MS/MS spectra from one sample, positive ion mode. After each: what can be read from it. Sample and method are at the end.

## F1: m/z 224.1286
58.0661 [128] C3H8N+
79.0550 [212] C6H7+
81.0342 [106] C5H5O+
85.0292 [302] C4H5O2+
91.0549 [451] C7H7+
93.0706 [564] C7H9+
117.0707 [109] C9H9+
121.0655 [260] C8H9O+
123.1175 [270] C9H15+
137.0962 [96] C9H13O+ loss of C3H5NO2
145.0654 [177] C10H9O+ loss of C2H9NO2
165.0551 [461] C9H9O3+ loss of C3H9N
165.0914 [104] C10H13O2+ loss of C2H5NO
206.0835 [107]
206.1180 [141] C12H16NO2+ loss of H2O
207.1144 [122]
207.1386 [115]
224.1286 [1000] C12H18NO3+ (precursor)
What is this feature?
Composition C12H18NO3+; not identified further. Confidence 0.99. Retention time: 504 s.

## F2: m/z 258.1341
60.0453 [1000] C2H6NO+
96.0451 [89] C5H6NO+
97.1018 [85] C7H13+
123.0446 [212] C7H7O2+
125.0965 [95] C8H13O+
137.0601 [397] C8H9O2+
166.1230 [124] C10H16NO+ loss of C2H4O4
169.0323 [109]
194.1182 [659] C11H16NO2+ loss of CH2O2 + H2O
195.1214 [120]
199.0755 [84]
212.1287 [461] C11H18NO3+ loss of CH2O2
213.0913 [104]
227.0712 [90]
230.1393 [87] C11H20NO4+ loss of CO
240.1236 [148] C12H18NO4+ loss of H2O
241.0858 [156]
258.1342 [506] C12H20NO5+ (precursor)
What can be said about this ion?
Composition C12H20NO5+; not identified further. Confidence 0.99. Retention time: 470 s.
Chance of each structure for C12H21NO6 [M+H-H2O]+: 0.21 O=C(O)CCCCCCCC(=O)NC(CO)C(=O)O (in silico); 0.79 something else

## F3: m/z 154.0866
67.0552 [454] C5H7+ loss of C3H5NO2
79.0551 [150] C6H7+ loss of C2H5NO2
80.0503 [146] C5H6N+ loss of C3H6O2
81.0344 [145] C5H5O+ loss of C3H7NO
81.0707 [191] C6H9+ loss of C2H3NO2
95.0499 [575] C6H7O+ loss of C2H5NO
95.0863 [360] C7H11+ loss of CHNO2
108.0451 [234] C6H6NO+ loss of C2H6O
108.0814 [439] C7H10N+ loss of CH2O2
109.0656 [188] C7H9O+ loss of CH3NO
109.0766 [136]
109.1019 [247]
126.0556 [550] C6H8NO2+ loss of C2H4
126.0920 [1000] C7H12NO+ loss of CO
136.0762 [476] C8H10NO+ loss of H2O
137.0601 [181] C8H9O2+ loss of NH3
137.0713 [272]
154.0867 [492] C8H12NO2+ (precursor)
Identity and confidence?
Composition C8H12NO2+; not identified further. Confidence 0.95. Retention time: 464 s.

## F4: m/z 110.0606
55.0187 [10] C3H3O+ loss of C3H5N
55.0552 [44] C4H7+ loss of C2HNO
65.0395 [19] C5H5+ loss of CH3NO
67.0424 [10]
67.0550 [13] C5H7+ loss of HNCO
68.0503 [26] C4H6N+ loss of C2H2O
69.0343 [19] C4H5O+ loss of C2H3N
69.0706 [15]
82.0533 [10]
82.0659 [76] C5H8N+ loss of CO
83.0499 [88] C5H7O+ loss of HCN
83.0612 [25]
93.0456 [18]
93.0707 [10]
110.0606 [1000] C6H8NO+ (precursor)
Best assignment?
Composition C6H8NO+; not identified further. Confidence 0.95. Retention time: 472 s.

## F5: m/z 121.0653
53.0396 [85] C4H5+ loss of C4H4O
55.0551 [47] C4H7+ loss of C4H2O
65.0394 [38] C5H5+ loss of C3H4O
67.0551 [108] C5H7+ loss of C3H2O
79.0550 [270] C6H7+ loss of C2H2O
80.0503 [47]
81.0343 [60] C5H5O+ loss of C3H4
91.0550 [341] C7H7+ loss of CH2O
92.0584 [45]
93.0457 [66]
93.0706 [836] C7H9+ loss of CO
94.0422 [60]
94.0659 [298]
94.0739 [88]
95.0498 [90] C6H7O+ loss of C2H2
103.0549 [198] C8H7+ loss of H2O
105.0704 [250]
121.0656 [1000] C8H9O+ (precursor)
What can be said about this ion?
Composition C8H9O+; not identified further. May be an in-source fragment. Confidence 1.00. Retention time: 451 s.

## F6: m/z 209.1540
69.0343 [145] C4H5O+
69.0707 [101] C5H9+
83.0499 [146] C5H7O+
95.0862 [136] C7H11+
97.1019 [220] C7H13+
99.0812 [149] C6H11O+
107.0862 [280] C8H11+
109.1019 [117] C8H13+
121.1017 [201] C9H13+ loss of C4H8O2
125.0966 [1000] C8H13O+ loss of C5H8O
135.0809 [104] C9H11O+ loss of C4H10O
149.0966 [597] C10H13O+ loss of C3H8O
149.1328 [119] C11H17+ loss of C2H4O2
151.1122 [375] C10H15O+ loss of C3H6O
153.0914 [180] C9H13O2+ loss of C4H8
163.1485 [134] C12H19+ loss of CH2O2
191.1436 [329] C13H19O+ loss of H2O
209.1542 [746] C13H21O2+ (precursor)
What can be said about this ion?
Composition C13H21O2+; not identified further. Confidence 1.00. Retention time: 436 s.

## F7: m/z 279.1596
57.0708 [111] C4H9+
74.0069 [68]
74.0608 [108]
82.0657 [51]
84.0815 [64]
95.0861 [100] C7H11+
120.0119 [206]
122.0608 [73]
134.0968 [52]
136.0763 [80]
148.1126 [83]
149.0238 [1000] C8H5O3+
150.0271 [102]
175.1234 [77]
177.0548 [50] C10H9O3+
221.0811 [58]
244.0985 [184]
262.1098 [95]
Best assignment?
Likely formula C16H22O4 ([M+H]+, ion C16H23O4+). Confidence 0.90. Retention time: 456 s.
Chance of each structure for C16H22O4 [M+H]+: 0.07 Octyl hydrogen phthalate, CCCCCCCCOC(=O)c1ccccc1C(=O)O; 0.06 Dibutyl phthalate, CCCCOC(=O)c1ccccc1C(=O)OCCCC; 0.03 Diisobutyl phthalate, CC(C)COC(=O)c1ccccc1C(=O)OCC(C)C; 0.03 2-Methyl butyl propyl phthalate, CCCOC(=O)c1ccccc1C(=O)OCC(C)CC; 0.81 something else

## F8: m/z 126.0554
69.0344 [23] C4H5O+ loss of C2H3NO
80.0502 [67] C5H6N+ loss of CH2O2
81.0343 [61] C5H5O+ loss of CH3NO
108.0450 [446] C6H6NO+ loss of H2O
109.0292 [37] C6H5O2+ loss of NH3
109.0483 [53]
126.0555 [1000] C6H8NO2+ (precursor)
Best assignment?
Composition C6H8NO2+; not identified further. Confidence 1.00. Retention time: 460 s.

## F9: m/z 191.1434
58.0661 [160]
91.0548 [142] C7H7+
95.0863 [204] C7H11+ loss of C6H8O
105.0705 [459] C8H9+ loss of C5H10O
107.0862 [315] C8H11+ loss of C5H8O
121.0654 [158] C8H9O+ loss of C5H10
121.1018 [247] C9H13+ loss of C4H6O
131.0859 [204] C10H11+ loss of C3H8O
133.0653 [771] C9H9O+ loss of C4H10
133.1016 [225] C10H13+ loss of C3H6O
135.0811 [179] C9H11O+ loss of C4H8
136.0760 [235]
146.0603 [240]
147.1173 [188] C11H15+ loss of C2H4O
149.0966 [675] C10H13O+ loss of C3H6
149.1330 [145] C11H17+ loss of C2H2O
173.1329 [303] C13H17+ loss of H2O
191.1433 [1000] C13H19O+ (precursor)
Identity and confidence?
Composition C13H19O+; not identified further. Confidence 1.00. Retention time: 449 s.

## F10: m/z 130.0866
84.0815 [1000] C5H10N+ loss of CH2O2
85.0848 [99]
103.0549 [389]
130.0867 [439] C6H12NO2+ (precursor)
Identity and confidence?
Likely formula C6H11NO2 ([M+H]+, ion C6H12NO2+). Confidence 0.91. Retention time: 472 s.

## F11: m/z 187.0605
69.0344 [353] C4H5O+
80.0502 [73]
81.0343 [1000] C5H5O+
83.0136 [84] C4H3O2+
85.0292 [586] C4H5O2+
88.0224 [186]
97.0292 [94] C5H5O2+ loss of C3H6O3
99.0449 [121] C5H7O2+ loss of C3H4O3
109.0290 [123] C6H5O2+ loss of C2H6O3
118.0657 [253]
127.0396 [283] C6H7O3+ loss of C2H4O2
128.0711 [85]
144.0811 [151]
146.0605 [670]
160.0756 [88]
170.0605 [84]
170.0820 [86]
187.0611 [585] C8H11O5+ (precursor)
Best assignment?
Composition C8H11O5+; not identified further. May be an in-source fragment. Confidence 1.00. Retention time: 451 s.

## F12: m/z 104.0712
53.0395 [100]
58.0661 [346] C3H8N+ loss of CH2O2
60.0817 [283] C3H10N+ loss of CO2
69.0343 [253] C4H5O+ loss of H2O + NH3
79.0550 [334]
86.0608 [400] C4H8NO+ loss of H2O
87.0448 [1000] C4H7O2+ loss of NH3
88.0481 [77]
95.0499 [92]
104.0712 [134] C4H10NO2+ (precursor)
Which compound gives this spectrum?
Likely formula C4H9NO2 ([M+H]+, ion C4H10NO2+). Confidence 0.99. Retention time: 480 s.
Chance of each structure for C4H9NO2 [M+H]+: 0.13 gamma-Aminobutyric acid, NCCCC(=O)O; 0.87 something else

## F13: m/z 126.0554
80.0503 [61] C5H6N+ loss of CH2O2
81.0342 [52] C5H5O+ loss of CH3NO
108.0450 [421] C6H6NO+ loss of H2O
109.0290 [30] C6H5O2+ loss of NH3
109.0485 [52]
126.0555 [1000] C6H8NO2+ (precursor)
Which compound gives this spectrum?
Likely formula C6H7NO2 ([M+H]+, ion C6H8NO2+). Confidence 0.99. Retention time: 507 s.
Chance of each structure for C6H7NO2 [M+H]+: 0.12 4-iminocyclohexa-1,5-diene-1,3-diol, N=C1C=CC(O)=CC1O; 0.11 4-Aminocatechol, Nc1ccc(O)c(O)c1; 0.07 2-aminobenzene-1,3-diol, Nc1c(O)cccc1O; 0.05 3-aminobenzene-1,2-diol, Nc1cccc(O)c1O; 0.04 aminohydroquinone, Nc1cc(O)ccc1O; 0.61 something else

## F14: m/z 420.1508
70.0660 [1000]
73.0293 [266] C3H5O2+
85.0292 [324] C4H5O2+
91.0550 [804] C7H7+
107.0499 [307] C7H7O+
115.0397 [538] C5H7O3+
117.0705 [239] C9H9+
123.0446 [464] C7H7O2+
133.0499 [380] C5H9O4+
137.0603 [468] C8H9O2+
145.0651 [496] C10H9O+
161.0604 [200] C10H9O2+
179.0552 [240] C6H11O6+
179.0707 [416] C10H11O3+
205.1591 [200] C14H21O+
321.0977 [296]
367.1032 [481]
385.1146 [319] C17H21O10+ loss of H2O + NH3
Annotation?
Composition C17H26NO11+; not identified further. Confidence 0.94. Retention time: 450 s.

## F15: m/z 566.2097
69.0344 [167] C4H5O+
85.0292 [730] C4H5O2+
91.0550 [1000] C7H7+
97.0292 [243] C5H5O2+
109.0290 [84] C6H5O2+
117.0705 [165] C9H9+
127.0395 [411] C6H7O3+
145.0502 [309] C6H9O4+
145.0654 [488] C10H9O+
161.0602 [134] C10H9O2+
163.0606 [188] C6H11O5+
179.0709 [834] C10H11O3+
180.0744 [87]
189.0552 [396] C11H9O3+
207.0658 [181] C11H11O4+
225.0764 [528] C11H13O5+
369.1192 [661] C17H21O9+
370.1221 [134]
What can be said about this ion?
Likely formula C23H32O15 ([M+NH4]+, ion C23H36NO15+). Confidence 0.99. Retention time: 463 s.

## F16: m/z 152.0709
67.0551 [60] C5H7+ loss of C3H3NO2
69.0707 [112] C5H9+ loss of C3HNO2
79.0550 [81] C6H7+ loss of C2H3NO2
81.0707 [79] C6H9+ loss of C2HNO2
93.0706 [210] C7H9+ loss of CHNO2
95.0863 [147]
97.0655 [299] C6H9O+ loss of C2HNO
107.0862 [279]
108.0450 [549] C6H6NO+ loss of C2H4O
108.0814 [94] C7H10N+ loss of CO2
109.1017 [161]
124.0764 [62] C7H10NO+ loss of CO
125.0714 [130]
134.0605 [156] C8H8NO+ loss of H2O
135.0556 [56]
135.0921 [52]
135.1173 [169]
152.0710 [1000] C8H10NO2+ (precursor)
Which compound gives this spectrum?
Composition C8H10NO2+; not identified further. Confidence 0.99. Retention time: 467 s.

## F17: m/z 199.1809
72.0453 [69] C3H6NO+
74.0973 [1000] C4H12N+
83.0863 [75] C6H11+
100.0764 [358] C5H10NO+ loss of C6H13N
121.0767 [91]
128.9513 [43]
135.0921 [66]
146.9616 [73]
163.0872 [122]
181.0983 [87]
182.0819 [61]
199.1812 [368] C11H23N2O+ (precursor)
What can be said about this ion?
Likely formula C11H22N2O ([M+H]+, ion C11H23N2O+). Likely class: Organic carbonic acids and derivatives. Confidence 0.96. Retention time: 507 s.
Chance of each structure for C11H22N2O [M+H]+: 0.17 3-cyclohexyl-1,1-diethylurea, CCN(CC)C(=O)NC1CCCCC1; 0.05 3-(cyclopentylmethyl)-1,1-diethylurea, CCN(CC)C(=O)NCC1CCCC1; 0.78 something else

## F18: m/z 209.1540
69.0343 [157] C4H5O+
83.0499 [168] C5H7O+
93.0706 [125] C7H9+
95.0863 [159] C7H11+
97.1019 [208] C7H13+
99.0812 [136] C6H11O+
107.0862 [309] C8H11+
109.1018 [132] C8H13+
121.1018 [208] C9H13+ loss of C4H8O2
125.0966 [1000] C8H13O+ loss of C5H8O
135.0810 [115] C9H11O+ loss of C4H10O
149.0966 [548] C10H13O+ loss of C3H8O
149.1328 [142] C11H17+ loss of C2H4O2
151.1122 [401] C10H15O+ loss of C3H6O
153.0914 [224] C9H13O2+ loss of C4H8
163.1485 [141] C12H19+ loss of CH2O2
191.1436 [355] C13H19O+ loss of H2O
209.1541 [791] C13H21O2+ (precursor)
Annotation?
Composition C13H21O2+; not identified further. Confidence 1.00. Retention time: 496 s.

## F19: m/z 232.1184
79.0549 [217] C6H7+
81.0343 [256] C5H5O+
86.0972 [708] C5H12N+
91.0550 [463] C7H7+
101.0239 [211] C4H5O3+
117.0709 [203] C9H9+
121.0655 [348] C8H9O+
145.1016 [221]
149.0602 [1000] C9H9O2+ loss of CH9NO3
168.1027 [206] C9H14NO2+ loss of CH2O2 + H2O
173.0719 [294]
173.0961 [308]
187.0881 [419]
187.1119 [414]
191.1066 [238]
205.1227 [470]
215.0820 [908]
215.1072 [345]
Identity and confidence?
Likely formula C10H17NO5 ([M+H]+, ion C10H18NO5+). Likely class: Carboxylic acids and derivatives. Confidence 0.99. Retention time: 460 s.

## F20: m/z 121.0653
53.0395 [73] C4H5+ loss of C4H4O
65.0393 [42] C5H5+ loss of C3H4O
67.0550 [63] C5H7+ loss of C3H2O
79.0550 [223] C6H7+ loss of C2H2O
80.0501 [53]
91.0550 [323] C7H7+ loss of CH2O
92.0582 [45]
93.0454 [78]
93.0707 [714] C7H9+ loss of CO
94.0420 [48]
94.0659 [193]
94.0738 [63]
95.0500 [62] C6H7O+ loss of C2H2
103.0550 [244] C8H7+ loss of H2O
104.0579 [48]
105.0706 [683]
119.0866 [29]
121.0653 [1000] C8H9O+ (precursor)
What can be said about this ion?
Composition C8H9O+; not identified further. Likely class: Benzene and substituted derivatives. Confidence 1.00. Retention time: 505 s.

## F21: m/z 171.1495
55.0551 [80] C4H7+
67.0551 [50] C5H7+
71.0500 [57] C4H7O+
72.0452 [856] C3H6NO+ loss of C6H13N
83.0863 [271] C6H11+ loss of C3H8N2O
89.0717 [947] C3H9N2O+ loss of C6H10
97.0658 [61] C6H9O+ loss of C3H10N2
98.0607 [92] C5H8NO+ loss of C4H11N
107.0862 [58] C8H11+ loss of CH8N2O
109.1018 [69] C8H13+ loss of CH6N2O
111.0561 [54]
112.0763 [52] C6H10NO+ loss of C3H9N
126.0555 [431]
126.0920 [68] C7H12NO+ loss of C2H7N
144.0661 [56]
148.9777 [73]
153.0654 [67]
171.1497 [1000] C9H19N2O+ (precursor)
Which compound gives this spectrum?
Likely formula C9H18N2O ([M+H]+, ion C9H19N2O+). Confidence 0.93. Retention time: 478 s.
Chance of each structure for C9H18N2O [M+H]+: 0.20 3-Cyclohexyl-1,1-dimethylurea, CN(C)C(=O)NC1CCCCC1; 0.80 something else

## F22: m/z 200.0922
69.0707 [112] C5H9+
74.0972 [256]
75.1005 [133]
81.0705 [134] C6H9+
86.0972 [1000] C5H12N+
97.0656 [172] C6H9O+
104.0350 [219] C3H6NO3+ loss of C6H8O
112.0398 [234] C5H6NO2+ loss of C4H8O2
116.0347 [190] C4H6NO3+ loss of C5H8O
119.0860 [152]
123.0556 [178]
137.0965 [164]
138.0677 [112] C8H10O2+•
145.1017 [124]
172.0973 [504] C8H14NO3+ loss of CO
183.1155 [112]
184.0555 [155]
200.0937 [177] C9H14NO4+ (precursor)
Annotation?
Composition C9H14NO4+; not identified further. Confidence 0.99. Retention time: 440 s.

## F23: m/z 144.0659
69.0343 [105] C4H5O+ loss of C2H5NO2
70.0660 [131] C4H8N+ loss of C2H2O3
71.0499 [64] C4H7O+ loss of C2H3NO2
80.0502 [60] C5H6N+ loss of CH2O2 + H2O
81.0344 [93] C5H5O+ loss of CH5NO2
84.0452 [161] C4H6NO+ loss of C2H4O2
85.0292 [248] C4H5O2+ loss of C2H5NO
96.0452 [109] C5H6NO+ loss of CH4O2
97.0293 [85] C5H5O2+ loss of CH5NO
98.0608 [449] C5H8NO+ loss of CH2O2
98.0972 [277]
99.0448 [146] C5H7O2+ loss of CH3NO
103.0549 [98]
117.0704 [252]
121.9667 [125]
126.0556 [229] C6H8NO2+ loss of H2O
127.0395 [95] C6H7O3+ loss of NH3
144.0660 [1000] C6H10NO3+ (precursor)
What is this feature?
Composition C6H10NO3+; not identified further. Confidence 0.99. Retention time: 478 s.

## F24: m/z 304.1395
70.0296 [392] C3H4NO+
74.0244 [153] C2H4NO2+
83.0862 [168] C6H11+
88.0400 [981] C3H6NO2+
97.1020 [321] C7H13+
98.0970 [208] C6H12N+
107.0499 [747] C7H7O+
116.0348 [164] C4H6NO3+
125.0968 [310] C8H13O+
134.0454 [586] C4H8NO4+
138.0918 [290] C8H12NO+
189.1135 [211] C9H17O4+
222.1125 [132]
240.1243 [261] C12H18NO4+ loss of CH2O2 + H2O
268.1188 [1000] C13H18NO5+ loss of 2 H2O
269.1197 [178]
286.1305 [281] C13H20NO6+ loss of H2O
287.1379 [170] C13H21NO6+•
Identity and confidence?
Composition C13H22NO7+; not identified further. Likely class: Carboxylic acids and derivatives. Confidence 1.00. Retention time: 503 s.

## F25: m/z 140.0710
67.0552 [157] C5H7+ loss of C2H3NO2
81.0343 [183] C5H5O+ loss of C2H5NO
81.0707 [175] C6H9+ loss of CHNO2
94.0658 [235] C6H8N+ loss of CH2O2
95.0500 [226] C6H7O+ loss of CH3NO
95.0611 [115]
95.0863 [347]
96.0452 [95] C5H6NO+ loss of C2H4O
97.0657 [146] C6H9O+ loss of HNCO
98.0609 [107] C5H8NO+ loss of C2H2O
98.9849 [154]
112.0765 [147] C6H10NO+ loss of CO
116.9732 [125]
122.0607 [408] C7H8NO+ loss of H2O
123.0559 [193]
123.0817 [96]
123.0920 [119]
140.0710 [1000] C7H10NO2+ (precursor)
What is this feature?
Composition C7H10NO2+; not identified further. Confidence 0.99. Retention time: 436 s.

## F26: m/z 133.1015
79.0550 [73] C6H7+ loss of C4H6
91.0549 [409] C7H7+ loss of C3H6
92.0582 [52]
93.0707 [54] C7H9+ loss of C3H4
105.0705 [1000] C8H9+ loss of C2H4
106.0658 [63]
106.0738 [127]
116.0710 [46]
131.0859 [57]
133.1016 [550] C10H13+ (precursor)
What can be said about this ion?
Composition C10H13+; not identified further. Confidence 1.00. Retention time: 482 s.

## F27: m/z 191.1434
79.0551 [216] C6H7+
91.0550 [488] C7H7+
93.0706 [282] C7H9+ loss of C6H10O
98.0608 [313]
105.0705 [871] C8H9+ loss of C5H10O
107.0498 [625] C7H7O+ loss of C6H12
107.0862 [334] C8H11+ loss of C5H8O
119.0861 [567] C9H11+ loss of C4H8O
121.1018 [278] C9H13+ loss of C4H6O
131.0860 [549] C10H11+ loss of C3H8O
133.0654 [1000] C9H9O+ loss of C4H10
133.1017 [356] C10H13+ loss of C3H6O
145.1016 [309] C11H13+ loss of C2H6O
146.0604 [385]
149.0966 [453] C10H13O+ loss of C3H6
164.0708 [215]
173.1330 [321] C13H17+ loss of H2O
191.1434 [854] C13H19O+ (precursor)
Identity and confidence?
Composition C13H19O+; not identified further. Confidence 1.00. Retention time: 499 s.

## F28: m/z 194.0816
79.0550 [113] C6H7+
88.1129 [210]
89.0605 [298] C4H9O2+
93.0707 [190] C7H9+
98.0607 [294] C5H8NO+ loss of C5H4O2
105.0343 [132] C7H5O+ loss of C3H7NO2
107.0498 [1000] C7H7O+ loss of C3H5NO2
107.0862 [150] C8H11+ loss of C2HNO3
121.0649 [135] C8H9O+ loss of C2H3NO2
135.0446 [405] C8H7O2+ loss of C2H5NO
135.0804 [226] C9H11O+ loss of CHNO2
135.1174 [113]
148.0759 [130] C9H10NO+ loss of CH2O2
149.0961 [139]
166.0868 [112] C9H12NO2+ loss of CO
176.0707 [157] C10H10NO2+ loss of H2O
177.0546 [145]
194.0818 [508] C10H12NO3+ (precursor)
What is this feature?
Composition C10H12NO3+; not identified further. Confidence 1.00. Retention time: 480 s.

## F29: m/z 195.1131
89.0605 [626]
93.0707 [517] C7H9+
107.0499 [510] C7H7O+ loss of C3H8N2O
122.0603 [662] C7H8NO+ loss of C3H7NO
122.0686 [514]
124.0763 [498] C7H10NO+ loss of C3H5NO
135.0807 [438] C9H11O+ loss of CH4N2O
145.0286 [447]
149.1076 [1000] C9H13N2+ loss of CH2O2
150.0917 [788] C9H12NO+ loss of CH3NO
154.0866 [789] C8H12NO2+ loss of C2H3N
168.1024 [941] C9H14NO2+ loss of HCN
177.0549 [787]
177.1040 [533] C10H13N2O+ loss of H2O
177.1396 [611]
178.0869 [839] C10H12NO2+ loss of NH3
178.1228 [886]
195.1153 [625] C10H15N2O2+ (precursor)
Identity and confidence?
Composition C10H15N2O2+; not identified further. Confidence 0.99. Retention time: 471 s.

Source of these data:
Organism: Cyrtopodium glutiniferum
Mass spectrometer: Q Exactive Plus
Preparation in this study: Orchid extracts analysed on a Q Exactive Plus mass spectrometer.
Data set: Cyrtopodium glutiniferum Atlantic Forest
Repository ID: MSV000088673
